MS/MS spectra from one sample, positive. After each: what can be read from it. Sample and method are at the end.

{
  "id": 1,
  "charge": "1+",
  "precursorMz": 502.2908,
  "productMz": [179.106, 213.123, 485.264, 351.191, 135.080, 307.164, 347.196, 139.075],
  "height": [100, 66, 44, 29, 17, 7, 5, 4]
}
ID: Ion formula C27H40N3O6+; adduct and structure open. (p = 0.94). tR 4.8 min.
Fragment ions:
135.080: C9H11O+
139.075: C8H11O2+
179.106: C11H15O2+
213.123: C10H17N2O3+
307.164: C16H23N2O4+
347.196: C19H27N2O4+
351.191: C18H27N2O5+
485.264: C27H37N2O6+ (NH3 lost)

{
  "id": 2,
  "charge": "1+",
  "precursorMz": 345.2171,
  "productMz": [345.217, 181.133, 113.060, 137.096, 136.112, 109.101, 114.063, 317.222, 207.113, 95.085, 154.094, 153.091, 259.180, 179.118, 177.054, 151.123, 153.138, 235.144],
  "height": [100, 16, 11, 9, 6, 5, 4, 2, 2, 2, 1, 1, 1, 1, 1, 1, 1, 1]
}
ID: Ion formula probably C20H29N2O3+. (p = 0.70). tR 4.7 min.
Fragment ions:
95.085: C7H11+
109.101: C8H13+
113.060: C6H9O2+
136.112: C9H14N+
137.096: C9H13O+
151.123: C9H15N2+
153.091: C9H13O2+
153.138: C9H17N2+
177.054: C10H9O3+
179.118: C10H15N2O+
181.133: C10H17N2O+
207.113: C11H15N2O2+
235.144: C13H19N2O2+
259.180: C16H23N2O+ (C4H6O2 lost)
317.222: C19H29N2O2+ (CO lost)
345.217: precursor

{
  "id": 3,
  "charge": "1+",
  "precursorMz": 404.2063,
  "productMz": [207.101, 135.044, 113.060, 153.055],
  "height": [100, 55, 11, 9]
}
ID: Ion formula C22H30NO6+; adduct and structure open. (p = 0.97). tR 4.7 min.
Fragment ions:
113.060: C6H9O2+
135.044: C8H7O2+
153.055: C8H9O3+
207.101: C12H15O3+

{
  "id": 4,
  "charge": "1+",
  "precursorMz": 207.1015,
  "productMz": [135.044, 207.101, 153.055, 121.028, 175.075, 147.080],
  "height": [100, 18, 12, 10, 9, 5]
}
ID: Ion formula C12H15O3+; adduct and structure open. Possibly formed in the source. (p = 1.00) May be an in-source fragment of scan 3. tR 4.8 min.
Fragment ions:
121.028: C7H5O2+ (C5H10O lost)
135.044: C8H7O2+ (C4H8O lost)
147.080: C10H11O+ (C2H4O2 lost)
153.055: C8H9O3+ (C4H6 lost)
175.075: C11H11O2+ (CH4O lost)
207.101: precursor

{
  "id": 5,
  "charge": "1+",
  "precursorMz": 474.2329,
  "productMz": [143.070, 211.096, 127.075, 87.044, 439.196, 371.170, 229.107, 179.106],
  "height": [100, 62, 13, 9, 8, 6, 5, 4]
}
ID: C22H36NO10+; most likely C22H32O10 as [M+NH4]+. No structure assigned. (p = 0.97). tR 4.6 min.
Ranked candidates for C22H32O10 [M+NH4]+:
C=C(C)C(=O)OCC(O)COC(=O)C1CCCCC1C(=O)OCC(O)COC(=O)C(=C)C: 17%
C=C(C)C(=O)OCC(O)COC(=O)C1CCC(C(=O)OCC(O)COC(=O)C(=C)C)CC1: 12%
C=C(C)C(=O)OCC(O)COC(=O)C(=C)CC(C)(C)C(=O)OCC(O)COC(=O)C(=C)C: 9%
not listed: 62%
Fragment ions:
87.044: C4H7O2+
127.075: C7H11O2+
143.070: C7H11O3+
179.106: C11H15O2+
211.096: C11H15O4+
229.107: C11H17O5+
371.170: C18H27O8+
439.196: C22H31O9+ (H2O + NH3 lost)

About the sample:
Source: Homo sapiens
Instrument: Q Exactive
Preparation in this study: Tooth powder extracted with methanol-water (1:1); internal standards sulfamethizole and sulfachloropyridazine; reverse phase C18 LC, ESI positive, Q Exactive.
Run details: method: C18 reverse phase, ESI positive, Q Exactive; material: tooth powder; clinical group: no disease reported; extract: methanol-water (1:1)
Dataset: phase2 1000 teeth
Accession: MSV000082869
